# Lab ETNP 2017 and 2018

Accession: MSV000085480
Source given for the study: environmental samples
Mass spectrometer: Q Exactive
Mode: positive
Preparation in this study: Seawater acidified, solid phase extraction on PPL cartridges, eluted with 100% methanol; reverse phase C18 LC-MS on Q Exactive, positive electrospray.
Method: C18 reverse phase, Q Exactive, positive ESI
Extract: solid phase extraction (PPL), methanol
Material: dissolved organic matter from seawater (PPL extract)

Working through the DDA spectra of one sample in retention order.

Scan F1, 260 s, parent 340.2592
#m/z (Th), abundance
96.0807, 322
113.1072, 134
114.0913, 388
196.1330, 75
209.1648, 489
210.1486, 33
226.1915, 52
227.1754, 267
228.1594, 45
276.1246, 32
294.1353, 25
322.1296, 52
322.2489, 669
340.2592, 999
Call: Ion formula C18H34N3O3+; adduct and structure open. Class: Lactams.
Peak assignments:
  96.0807 C6H10N+
  113.1072 C6H13N2+
  114.0913 C6H12NO+
  196.1330 C11H18NO2+
  209.1648 C12H21N2O+
  210.1486 C12H20NO2+
  226.1915 C12H24N3O+
  227.1754 C12H23N2O2+
  228.1594 C12H22NO3+
  322.2489 C18H32N3O2+ (loss of H2O)
  340.2592 C18H34N3O3+ (precursor)

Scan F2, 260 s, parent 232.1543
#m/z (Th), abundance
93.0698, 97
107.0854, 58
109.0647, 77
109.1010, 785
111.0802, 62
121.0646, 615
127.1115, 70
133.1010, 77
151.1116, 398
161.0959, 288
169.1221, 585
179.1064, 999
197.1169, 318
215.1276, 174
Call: Ion formula C11H22NO4+; adduct and structure open.
Peak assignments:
  93.0698 C7H9+
  107.0854 C8H11+
  109.0647 C7H9O+
  109.1010 C8H13+
  111.0802 C7H11O+
  121.0646 C8H9O+
  127.1115 C8H15O+
  133.1010 C10H13+ (loss of CH9NO4)
  151.1116 C10H15O+ (loss of CH7NO3)
  161.0959 C11H13O+ (loss of H9NO3)
  169.1221 C10H17O2+ (loss of CH5NO2)
  179.1064 C11H15O2+ (loss of 2 H2O + NH3)
  197.1169 C11H17O3+ (loss of H2O + NH3)
  215.1276 C11H19O4+ (loss of NH3)

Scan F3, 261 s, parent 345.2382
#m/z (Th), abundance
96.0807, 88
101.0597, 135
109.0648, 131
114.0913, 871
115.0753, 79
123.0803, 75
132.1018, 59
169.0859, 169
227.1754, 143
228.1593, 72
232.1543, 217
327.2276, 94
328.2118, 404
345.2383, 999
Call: Likely formula C17H32N2O5 ([M+H]+, ion C17H33N2O5+).
Peak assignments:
  96.0807 C6H10N+
  101.0597 C5H9O2+
  109.0648 C7H9O+
  114.0913 C6H12NO+
  115.0753 C6H11O2+
  132.1018 C6H14NO2+
  169.0859 C9H13O3+
  227.1754 C12H23N2O2+
  228.1593 C12H22NO3+
  232.1543 C11H22NO4+
  327.2276 C17H31N2O4+ (loss of H2O)
  328.2118 C17H30NO5+ (loss of NH3)
  345.2383 C17H33N2O5+ (precursor)

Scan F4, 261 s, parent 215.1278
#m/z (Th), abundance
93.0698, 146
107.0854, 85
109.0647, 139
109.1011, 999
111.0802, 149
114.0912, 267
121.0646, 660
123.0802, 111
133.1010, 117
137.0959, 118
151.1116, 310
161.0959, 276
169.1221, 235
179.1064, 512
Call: Ion formula C11H19O4+; adduct and structure open.
Peak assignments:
  93.0698 C7H9+
  107.0854 C8H11+
  109.0647 C7H9O+
  109.1011 C8H13+
  111.0802 C7H11O+
  121.0646 C8H9O+ (loss of C3H10O3)
  133.1010 C10H13+ (loss of CH6O4)
  151.1116 C10H15O+ (loss of CH2O2 + H2O)
  161.0959 C11H13O+ (loss of 3 H2O)
  169.1221 C10H17O2+ (loss of CH2O2)
  179.1064 C11H15O2+ (loss of 2 H2O)

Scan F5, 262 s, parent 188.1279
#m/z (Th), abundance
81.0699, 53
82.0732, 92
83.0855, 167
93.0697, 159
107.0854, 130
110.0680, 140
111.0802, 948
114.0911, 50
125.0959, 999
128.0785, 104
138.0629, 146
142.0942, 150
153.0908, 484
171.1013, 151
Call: Ion formula C9H18NO3+; adduct and structure open. Class: Lactones.
Peak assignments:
  81.0699 C6H9+
  83.0855 C6H11+
  93.0697 C7H9+ (loss of C2H9NO3)
  107.0854 C8H11+ (loss of CH7NO3)
  111.0802 C7H11O+ (loss of C2H7NO2)
  125.0959 C8H13O+ (loss of CH5NO2)
  153.0908 C9H13O2+ (loss of H2O + NH3)
  171.1013 C9H15O3+ (loss of NH3)

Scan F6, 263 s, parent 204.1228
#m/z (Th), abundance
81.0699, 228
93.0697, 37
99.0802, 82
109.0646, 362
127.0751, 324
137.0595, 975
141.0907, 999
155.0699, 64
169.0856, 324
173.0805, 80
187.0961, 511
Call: Ion formula C9H18NO4+; adduct and structure open.
Peak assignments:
  81.0699 C6H9+
  99.0802 C6H11O+
  109.0646 C7H9O+ (loss of C2H9NO3)
  127.0751 C7H11O2+ (loss of C2H7NO2)
  137.0595 C8H9O2+ (loss of CH9NO2)
  141.0907 C8H13O2+ (loss of CH5NO2)
  155.0699 C8H11O3+ (loss of CH7NO)
  169.0856 C9H13O3+ (loss of H2O + NH3)
  173.0805 C8H13O4+ (loss of CH5N)
  187.0961 C9H15O4+ (loss of NH3)

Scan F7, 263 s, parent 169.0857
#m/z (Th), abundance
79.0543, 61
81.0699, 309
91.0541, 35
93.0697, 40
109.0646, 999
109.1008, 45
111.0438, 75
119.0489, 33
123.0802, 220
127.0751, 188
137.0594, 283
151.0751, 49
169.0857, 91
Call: Ion formula C9H13O3+; adduct and structure open.
Peak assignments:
  79.0543 C6H7+ (loss of C3H6O3)
  81.0699 C6H9+ (loss of C3H4O3)
  109.0646 C7H9O+ (loss of C2H4O2)
  111.0438 C6H7O2+ (loss of C3H6O)
  127.0751 C7H11O2+ (loss of C2H2O)
  137.0594 C8H9O2+ (loss of CH4O)
  151.0751 C9H11O2+ (loss of H2O)
  169.0857 C9H13O3+ (precursor)

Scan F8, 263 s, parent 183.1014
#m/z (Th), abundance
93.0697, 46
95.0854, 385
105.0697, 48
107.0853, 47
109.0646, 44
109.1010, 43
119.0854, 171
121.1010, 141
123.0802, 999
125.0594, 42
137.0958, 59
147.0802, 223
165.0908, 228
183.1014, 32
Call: Ion formula C10H15O3+; adduct and structure open.
Peak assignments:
  93.0697 C7H9+ (loss of C3H6O3)
  95.0854 C7H11+ (loss of C3H4O3)
  105.0697 C8H9+ (loss of C2H6O3)
  107.0853 C8H11+ (loss of C2H4O3)
  109.0646 C7H9O+ (loss of C3H6O2)
  109.1010 C8H13+ (loss of C2H2O3)
  119.0854 C9H11+ (loss of CH2O2 + H2O)
  125.0594 C7H9O2+ (loss of C3H6O)
  147.0802 C10H11O+ (loss of 2 H2O)
  165.0908 C10H13O2+ (loss of H2O)
  183.1014 C10H15O3+ (precursor)

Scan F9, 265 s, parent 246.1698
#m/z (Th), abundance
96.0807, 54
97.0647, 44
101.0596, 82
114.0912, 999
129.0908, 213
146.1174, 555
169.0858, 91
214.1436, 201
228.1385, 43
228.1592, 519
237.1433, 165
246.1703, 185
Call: Ion formula C12H24NO4+; adduct and structure open.
Peak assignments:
  96.0807 C6H10N+
  97.0647 C6H9O+
  101.0596 C5H9O2+
  114.0912 C6H12NO+
  129.0908 C7H13O2+
  146.1174 C7H16NO2+
  169.0858 C9H13O3+ (loss of C3H11NO)
  214.1436 C11H20NO3+ (loss of CH4O)
  228.1592 C12H22NO3+ (loss of H2O)
  246.1703 C12H24NO4+ (precursor)

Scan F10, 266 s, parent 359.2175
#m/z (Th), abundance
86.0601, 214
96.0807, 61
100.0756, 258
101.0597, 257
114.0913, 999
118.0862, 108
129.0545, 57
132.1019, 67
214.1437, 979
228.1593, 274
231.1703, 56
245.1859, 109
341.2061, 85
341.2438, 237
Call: Likely formula C17H30N2O6 ([M+H]+, ion C17H31N2O6+).
Peak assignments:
  86.0601 C4H8NO+
  96.0807 C6H10N+
  100.0756 C5H10NO+
  101.0597 C5H9O2+
  114.0913 C6H12NO+
  118.0862 C5H12NO2+
  129.0545 C6H9O3+
  132.1019 C6H14NO2+
  214.1437 C11H20NO3+
  228.1593 C12H22NO3+
  231.1703 C11H23N2O3+
  245.1859 C12H25N2O3+
  341.2061 C17H29N2O5+ (loss of H2O)

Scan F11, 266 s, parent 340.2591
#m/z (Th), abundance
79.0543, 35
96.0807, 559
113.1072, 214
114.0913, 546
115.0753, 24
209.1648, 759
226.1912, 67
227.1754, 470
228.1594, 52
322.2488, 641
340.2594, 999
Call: Ion formula C18H34N3O3+; adduct and structure open.
Peak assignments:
  79.0543 C6H7+
  96.0807 C6H10N+
  113.1072 C6H13N2+
  114.0913 C6H12NO+
  209.1648 C12H21N2O+
  226.1912 C12H24N3O+
  227.1754 C12H23N2O2+
  228.1594 C12H22NO3+
  322.2488 C18H32N3O2+ (loss of H2O)
  340.2594 C18H34N3O3+ (precursor)

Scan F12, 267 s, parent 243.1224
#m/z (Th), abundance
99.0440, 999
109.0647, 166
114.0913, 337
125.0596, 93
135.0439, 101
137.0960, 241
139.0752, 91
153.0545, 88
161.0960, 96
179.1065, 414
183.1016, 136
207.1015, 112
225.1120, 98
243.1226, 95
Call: Likely formula C12H18O5 ([M+H]+, ion C12H19O5+).
Peak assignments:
  99.0440 C5H7O2+
  109.0647 C7H9O+
  125.0596 C7H9O2+
  139.0752 C8H11O2+
  153.0545 C8H9O3+ (loss of C4H10O2)
  161.0960 C11H13O+ (loss of CH6O4)
  179.1065 C11H15O2+ (loss of CH2O2 + H2O)
  183.1016 C10H15O3+ (loss of C2H4O2)
  207.1015 C12H15O3+ (loss of 2 H2O)
  225.1120 C12H17O4+ (loss of H2O)
  243.1226 C12H19O5+ (precursor)

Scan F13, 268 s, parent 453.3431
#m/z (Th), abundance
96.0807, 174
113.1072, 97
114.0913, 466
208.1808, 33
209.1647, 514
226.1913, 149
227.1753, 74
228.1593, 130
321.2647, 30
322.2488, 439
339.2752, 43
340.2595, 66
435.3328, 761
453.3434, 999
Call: Ion formula C24H45N4O4+; adduct and structure open.
Peak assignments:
  96.0807 C6H10N+
  113.1072 C6H13N2+
  114.0913 C6H12NO+
  208.1808 C12H22N3+
  209.1647 C12H21N2O+
  226.1913 C12H24N3O+
  227.1753 C12H23N2O2+
  228.1593 C12H22NO3+
  322.2488 C18H32N3O2+
  339.2752 C18H35N4O2+
  340.2595 C18H34N3O3+
  435.3328 C24H43N4O3+ (loss of H2O)
  453.3434 C24H45N4O4+ (precursor)

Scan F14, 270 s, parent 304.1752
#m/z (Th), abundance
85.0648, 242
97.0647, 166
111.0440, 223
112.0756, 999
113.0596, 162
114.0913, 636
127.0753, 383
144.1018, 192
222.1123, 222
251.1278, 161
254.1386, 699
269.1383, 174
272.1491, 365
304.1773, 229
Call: Ion formula C14H26NO6+; adduct and structure open.
Peak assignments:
  85.0648 C5H9O+
  97.0647 C6H9O+
  111.0440 C6H7O2+
  112.0756 C6H10NO+
  113.0596 C6H9O2+
  114.0913 C6H12NO+
  127.0753 C7H11O2+
  144.1018 C7H14NO2+
  222.1123 C12H16NO3+ (loss of C2H10O3)
  251.1278 C14H19O4+ (loss of 2 H2O + NH3)
  254.1386 C13H20NO4+ (loss of CH6O2)
  269.1383 C14H21O5+ (loss of H2O + NH3)
  272.1491 C13H22NO5+ (loss of CH4O)
  304.1773 C14H26NO6+ (precursor)

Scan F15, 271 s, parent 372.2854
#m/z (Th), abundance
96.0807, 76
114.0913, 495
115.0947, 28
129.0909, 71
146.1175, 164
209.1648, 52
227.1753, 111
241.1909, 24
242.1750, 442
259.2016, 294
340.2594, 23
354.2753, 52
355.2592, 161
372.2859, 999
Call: Ion formula C19H38N3O4+; adduct and structure open.
Peak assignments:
  96.0807 C6H10N+
  114.0913 C6H12NO+
  129.0909 C7H13O2+
  146.1175 C7H16NO2+
  209.1648 C12H21N2O+
  227.1753 C12H23N2O2+
  241.1909 C13H25N2O2+
  242.1750 C13H24NO3+
  259.2016 C13H27N2O3+
  340.2594 C18H34N3O3+ (loss of CH4O)
  354.2753 C19H36N3O3+ (loss of H2O)
  355.2592 C19H35N2O4+ (loss of NH3)
  372.2859 C19H38N3O4+ (precursor)

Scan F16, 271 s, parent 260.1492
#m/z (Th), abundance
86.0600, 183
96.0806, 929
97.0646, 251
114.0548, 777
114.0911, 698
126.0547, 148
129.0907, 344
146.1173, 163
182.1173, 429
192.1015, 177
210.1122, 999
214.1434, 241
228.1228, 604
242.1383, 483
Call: Likely formula C12H21NO5 ([M+H]+, ion C12H22NO5+).
Peak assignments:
  86.0600 C4H8NO+
  96.0806 C6H10N+
  97.0646 C6H9O+
  114.0548 C5H8NO2+
  114.0911 C6H12NO+
  126.0547 C6H8NO2+
  129.0907 C7H13O2+
  146.1173 C7H16NO2+
  182.1173 C10H16NO2+ (loss of C2H6O3)
  192.1015 C11H14NO2+ (loss of CH8O3)
  210.1122 C11H16NO3+ (loss of CH6O2)
  214.1434 C11H20NO3+ (loss of CH2O2)
  228.1228 C11H18NO4+ (loss of CH4O)
  242.1383 C12H20NO4+ (loss of H2O)
Ranked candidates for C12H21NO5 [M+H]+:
  COC(=O)CCCCCNC(=O)CCCC(=O)O (in silico) 15%
  6-(5-carboxypentylamino)-6-oxohexanoic acid, O=C(O)CCCCCNC(=O)CCCCC(=O)O 5%
  other 80%

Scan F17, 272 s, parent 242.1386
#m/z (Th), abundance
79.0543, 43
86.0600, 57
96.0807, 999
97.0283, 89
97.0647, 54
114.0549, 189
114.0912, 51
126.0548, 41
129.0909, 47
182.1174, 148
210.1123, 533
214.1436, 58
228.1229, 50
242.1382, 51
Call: Ion formula C12H20NO4+; adduct and structure open. Class: Fatty Acyls.
Peak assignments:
  79.0543 C6H7+
  86.0600 C4H8NO+
  96.0807 C6H10N+
  97.0283 C5H5O2+
  97.0647 C6H9O+
  114.0549 C5H8NO2+
  114.0912 C6H12NO+
  126.0548 C6H8NO2+
  129.0909 C7H13O2+
  182.1174 C10H16NO2+ (loss of C2H4O2)
  210.1123 C11H16NO3+ (loss of CH4O)
  214.1436 C11H20NO3+ (loss of CO)
  228.1229 C11H18NO4+ (loss of CH2)
  242.1382 C12H20NO4+ (precursor)

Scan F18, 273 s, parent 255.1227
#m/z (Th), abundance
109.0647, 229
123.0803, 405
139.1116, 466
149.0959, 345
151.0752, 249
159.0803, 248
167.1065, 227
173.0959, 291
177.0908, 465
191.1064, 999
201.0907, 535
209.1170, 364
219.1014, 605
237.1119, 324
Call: Likely formula C13H18O5 ([M+H]+, ion C13H19O5+).
Peak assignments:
  109.0647 C7H9O+
  139.1116 C9H15O+
  149.0959 C10H13O+
  151.0752 C9H11O2+
  159.0803 C11H11O+ (loss of C2H8O4)
  167.1065 C10H15O2+ (loss of C3H4O3)
  173.0959 C12H13O+ (loss of CH6O4)
  177.0908 C11H13O2+ (loss of C2H6O3)
  191.1064 C12H15O2+ (loss of CH2O2 + H2O)
  201.0907 C13H13O2+ (loss of 3 H2O)
  209.1170 C12H17O3+ (loss of CH2O2)
  219.1014 C13H15O3+ (loss of 2 H2O)
  237.1119 C13H17O4+ (loss of H2O)

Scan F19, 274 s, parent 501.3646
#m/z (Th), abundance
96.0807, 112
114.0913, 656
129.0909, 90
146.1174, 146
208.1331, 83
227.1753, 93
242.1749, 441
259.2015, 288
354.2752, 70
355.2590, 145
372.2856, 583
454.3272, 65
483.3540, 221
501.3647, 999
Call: Likely formula C25H48N4O6 ([M+H]+, ion C25H49N4O6+). Class: Carboxylic acids and derivatives.
Peak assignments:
  96.0807 C6H10N+
  114.0913 C6H12NO+
  129.0909 C7H13O2+
  146.1174 C7H16NO2+
  208.1331 C12H18NO2+
  227.1753 C12H23N2O2+
  242.1749 C13H24NO3+
  259.2015 C13H27N2O3+
  354.2752 C19H36N3O3+
  355.2590 C19H35N2O4+
  372.2856 C19H38N3O4+
  454.3272 C24H44N3O5+ (loss of CH5NO)
  483.3540 C25H47N4O5+ (loss of H2O)
  501.3647 C25H49N4O6+ (precursor)

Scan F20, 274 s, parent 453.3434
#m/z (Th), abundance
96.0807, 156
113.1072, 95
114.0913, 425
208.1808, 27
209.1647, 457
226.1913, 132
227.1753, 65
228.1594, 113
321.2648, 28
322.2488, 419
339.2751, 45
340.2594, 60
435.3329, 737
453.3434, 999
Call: Ion formula C24H45N4O4+; adduct and structure open.
Peak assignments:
  96.0807 C6H10N+
  113.1072 C6H13N2+
  114.0913 C6H12NO+
  209.1647 C12H21N2O+
  226.1913 C12H24N3O+
  227.1753 C12H23N2O2+
  228.1594 C12H22NO3+
  322.2488 C18H32N3O2+
  339.2751 C18H35N4O2+
  340.2594 C18H34N3O3+
  435.3329 C24H43N4O3+ (loss of H2O)
  453.3434 C24H45N4O4+ (precursor)

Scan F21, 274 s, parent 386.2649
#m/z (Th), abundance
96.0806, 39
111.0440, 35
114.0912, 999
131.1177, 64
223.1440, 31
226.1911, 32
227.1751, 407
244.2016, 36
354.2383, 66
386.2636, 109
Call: Likely formula C19H35N3O5 ([M+H]+, ion C19H36N3O5+). Class: Fatty Acyls.
Peak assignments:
  114.0912 C6H12NO+
  131.1177 C6H15N2O+
  227.1751 C12H23N2O2+
  354.2383 C18H32N3O4+ (loss of CH4O)
  386.2636 C19H36N3O5+ (precursor)

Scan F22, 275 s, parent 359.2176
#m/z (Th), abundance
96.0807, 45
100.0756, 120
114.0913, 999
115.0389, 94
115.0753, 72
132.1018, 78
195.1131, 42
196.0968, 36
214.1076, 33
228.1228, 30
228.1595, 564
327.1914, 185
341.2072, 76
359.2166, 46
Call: Likely formula C17H30N2O6 ([M+H]+, ion C17H31N2O6+).
Peak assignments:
  96.0807 C6H10N+
  100.0756 C5H10NO+
  114.0913 C6H12NO+
  115.0389 C5H7O3+
  115.0753 C6H11O2+
  132.1018 C6H14NO2+
  195.1131 C10H15N2O2+
  228.1595 C12H22NO3+
  327.1914 C16H27N2O5+ (loss of CH4O)
  341.2072 C17H29N2O5+ (loss of H2O)
  359.2166 C17H31N2O6+ (precursor)
Ranked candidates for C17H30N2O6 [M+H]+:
  O=C(O)CCCCCNC(=O)CCCCCNC(=O)CCCC(=O)O (in silico) 19%
  other 81%

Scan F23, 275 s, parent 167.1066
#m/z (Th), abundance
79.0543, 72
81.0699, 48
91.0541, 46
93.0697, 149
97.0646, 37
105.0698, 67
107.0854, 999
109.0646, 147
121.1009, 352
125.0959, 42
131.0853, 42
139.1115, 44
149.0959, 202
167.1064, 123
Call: Ion formula C10H15O2+; adduct and structure open. May be an in-source fragment.
Peak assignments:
  79.0543 C6H7+ (loss of C4H8O2)
  81.0699 C6H9+ (loss of C4H6O2)
  91.0541 C7H7+ (loss of C3H8O2)
  93.0697 C7H9+ (loss of C3H6O2)
  105.0698 C8H9+ (loss of C2H6O2)
  107.0854 C8H11+ (loss of C2H4O2)
  109.0646 C7H9O+ (loss of C3H6O)
  125.0959 C8H13O+ (loss of C2H2O)
  131.0853 C10H11+ (loss of 2 H2O)
  139.1115 C9H15O+ (loss of CO)
  149.0959 C10H13O+ (loss of H2O)
  167.1064 C10H15O2+ (precursor)

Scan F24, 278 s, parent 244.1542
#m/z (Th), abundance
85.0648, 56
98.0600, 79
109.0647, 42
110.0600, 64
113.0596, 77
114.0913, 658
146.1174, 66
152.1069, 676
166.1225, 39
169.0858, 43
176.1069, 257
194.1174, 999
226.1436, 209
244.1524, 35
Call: Ion formula C12H22NO4+; adduct and structure open.
Peak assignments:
  85.0648 C5H9O+
  98.0600 C5H8NO+
  109.0647 C7H9O+
  110.0600 C6H8NO+
  113.0596 C6H9O2+
  114.0913 C6H12NO+
  146.1174 C7H16NO2+ (loss of C5H6O2)
  152.1069 C9H14NO+ (loss of C3H8O3)
  169.0858 C9H13O3+ (loss of C3H9NO)
  176.1069 C11H14NO+ (loss of CH8O3)
  194.1174 C11H16NO2+ (loss of CH6O2)
  226.1436 C12H20NO3+ (loss of H2O)
  244.1524 C12H22NO4+ (precursor)

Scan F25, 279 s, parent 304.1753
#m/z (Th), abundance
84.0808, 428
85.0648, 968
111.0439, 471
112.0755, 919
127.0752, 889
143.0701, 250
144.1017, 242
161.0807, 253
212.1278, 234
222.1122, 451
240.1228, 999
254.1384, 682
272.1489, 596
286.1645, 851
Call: Likely formula C14H25NO6 ([M+H]+, ion C14H26NO6+).
Peak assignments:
  84.0808 C5H10N+
  85.0648 C5H9O+
  111.0439 C6H7O2+
  112.0755 C6H10NO+
  127.0752 C7H11O2+
  143.0701 C7H11O3+
  144.1017 C7H14NO2+
  161.0807 C7H13O4+
  212.1278 C11H18NO3+ (loss of C3H8O3)
  222.1122 C12H16NO3+ (loss of C2H10O3)
  240.1228 C12H18NO4+ (loss of C2H8O2)
  254.1384 C13H20NO4+ (loss of CH6O2)
  272.1489 C13H22NO5+ (loss of CH4O)
  286.1645 C14H24NO5+ (loss of H2O)

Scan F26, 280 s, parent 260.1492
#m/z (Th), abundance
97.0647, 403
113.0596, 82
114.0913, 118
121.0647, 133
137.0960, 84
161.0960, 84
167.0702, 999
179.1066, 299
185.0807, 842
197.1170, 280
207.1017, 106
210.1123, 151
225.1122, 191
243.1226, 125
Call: Ion formula C12H22NO5+; adduct and structure open.
Peak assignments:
  97.0647 C6H9O+
  113.0596 C6H9O2+
  121.0647 C8H9O+
  161.0960 C11H13O+ (loss of CH9NO4)
  167.0702 C9H11O3+ (loss of C3H11NO2)
  179.1066 C11H15O2+ (loss of CH7NO3)
  185.0807 C9H13O4+ (loss of C3H9NO)
  197.1170 C11H17O3+ (loss of CH5NO2)
  207.1017 C12H15O3+ (loss of 2 H2O + NH3)
  210.1123 C11H16NO3+ (loss of CH6O2)
  225.1122 C12H17O4+ (loss of H2O + NH3)
  243.1226 C12H19O5+ (loss of NH3)

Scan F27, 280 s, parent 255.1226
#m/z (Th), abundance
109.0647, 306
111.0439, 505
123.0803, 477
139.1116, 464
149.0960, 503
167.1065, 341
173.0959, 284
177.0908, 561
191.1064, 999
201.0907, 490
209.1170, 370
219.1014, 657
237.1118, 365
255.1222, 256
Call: Likely formula C13H18O5 ([M+H]+, ion C13H19O5+).
Peak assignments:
  109.0647 C7H9O+
  111.0439 C6H7O2+
  139.1116 C9H15O+
  149.0960 C10H13O+
  167.1065 C10H15O2+ (loss of C3H4O3)
  173.0959 C12H13O+ (loss of CH6O4)
  177.0908 C11H13O2+ (loss of C2H6O3)
  191.1064 C12H15O2+ (loss of CH2O2 + H2O)
  201.0907 C13H13O2+ (loss of 3 H2O)
  209.1170 C12H17O3+ (loss of CH2O2)
  219.1014 C13H15O3+ (loss of 2 H2O)
  237.1118 C13H17O4+ (loss of H2O)
  255.1222 C13H19O5+ (precursor)

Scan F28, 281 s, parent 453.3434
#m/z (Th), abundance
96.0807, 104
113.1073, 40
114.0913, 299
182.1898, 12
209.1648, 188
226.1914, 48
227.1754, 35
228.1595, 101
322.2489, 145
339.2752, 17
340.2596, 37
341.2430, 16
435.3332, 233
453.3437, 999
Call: Ion formula C24H45N4O4+; adduct and structure open.
Peak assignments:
  96.0807 C6H10N+
  113.1073 C6H13N2+
  114.0913 C6H12NO+
  182.1898 C12H24N+
  209.1648 C12H21N2O+
  226.1914 C12H24N3O+
  227.1754 C12H23N2O2+
  228.1595 C12H22NO3+
  322.2489 C18H32N3O2+
  339.2752 C18H35N4O2+
  340.2596 C18H34N3O3+
  341.2430 C18H33N2O4+
  435.3332 C24H43N4O3+ (loss of H2O)
  453.3437 C24H45N4O4+ (precursor)

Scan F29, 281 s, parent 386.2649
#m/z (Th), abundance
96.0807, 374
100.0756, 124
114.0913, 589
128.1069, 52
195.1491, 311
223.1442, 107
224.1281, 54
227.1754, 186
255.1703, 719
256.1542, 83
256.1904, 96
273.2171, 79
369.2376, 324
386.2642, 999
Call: Likely formula C19H35N3O5 ([M+H]+, ion C19H36N3O5+).
Peak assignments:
  96.0807 C6H10N+
  100.0756 C5H10NO+
  114.0913 C6H12NO+
  128.1069 C7H14NO+
  195.1491 C11H19N2O+
  223.1442 C12H19N2O2+
  224.1281 C12H18NO3+
  227.1754 C12H23N2O2+
  255.1703 C13H23N2O3+
  256.1542 C13H22NO4+
  256.1904 C14H26NO3+
  273.2171 C14H29N2O3+
  369.2376 C19H33N2O5+ (loss of NH3)
  386.2642 C19H36N3O5+ (precursor)

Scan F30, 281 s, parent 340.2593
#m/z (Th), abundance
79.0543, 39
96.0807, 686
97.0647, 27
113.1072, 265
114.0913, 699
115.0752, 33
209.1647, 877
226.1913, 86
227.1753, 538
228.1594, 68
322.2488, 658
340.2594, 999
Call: Ion formula C18H34N3O3+; adduct and structure open. Class: Lactams.
Peak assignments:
  79.0543 C6H7+
  96.0807 C6H10N+
  113.1072 C6H13N2+
  114.0913 C6H12NO+
  209.1647 C12H21N2O+
  226.1913 C12H24N3O+
  227.1753 C12H23N2O2+
  228.1594 C12H22NO3+
  322.2488 C18H32N3O2+ (loss of H2O)
  340.2594 C18H34N3O3+ (precursor)

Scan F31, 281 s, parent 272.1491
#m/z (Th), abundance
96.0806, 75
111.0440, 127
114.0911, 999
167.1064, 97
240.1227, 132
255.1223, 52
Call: Ion formula C13H22NO5+; adduct and structure open.
Peak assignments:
  96.0806 C6H10N+
  111.0440 C6H7O2+
  114.0911 C6H12NO+
  167.1064 C10H15O2+
  240.1227 C12H18NO4+ (loss of CH4O)
  255.1223 C13H19O5+ (loss of NH3)

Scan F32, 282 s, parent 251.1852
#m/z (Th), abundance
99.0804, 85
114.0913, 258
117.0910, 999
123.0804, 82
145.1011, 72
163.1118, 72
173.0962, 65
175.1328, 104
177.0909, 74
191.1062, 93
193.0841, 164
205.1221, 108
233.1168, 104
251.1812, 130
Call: Likely formula C12H26O5 ([M+H]+, ion C12H27O5+). Class: Organooxygen compounds.
Peak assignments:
  99.0804 C6H11O+
  117.0910 C6H13O2+
  163.1118 C11H15O+ (loss of CH12O4)
  175.1328 C9H19O3+ (loss of C3H8O2)
Ranked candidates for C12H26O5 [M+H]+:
  Tetrapropylene glycol, CC(O)COC(C)COC(C)COC(C)CO 16%
  3-[3-[3-(3-hydroxypropoxy)propoxy]propoxy]propan-1-ol, OCCCOCCCOCCCOCCCO 7%
  CC(O)COC(C)COCC(C)OCC(C)O 6%
  CC(O)COCC(C)OC(C)COCC(C)O 4%
  other 67%

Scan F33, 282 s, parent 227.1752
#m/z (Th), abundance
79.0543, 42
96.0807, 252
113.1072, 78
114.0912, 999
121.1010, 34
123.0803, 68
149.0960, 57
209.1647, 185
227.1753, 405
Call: Ion formula C12H23N2O2+; adduct and structure open. May be an in-source fragment.
Peak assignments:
  79.0543 C6H7+
  96.0807 C6H10N+
  113.1072 C6H13N2+
  114.0912 C6H12NO+
  149.0960 C10H13O+ (loss of C2H10N2O)
  209.1647 C12H21N2O+ (loss of H2O)
  227.1753 C12H23N2O2+ (precursor)
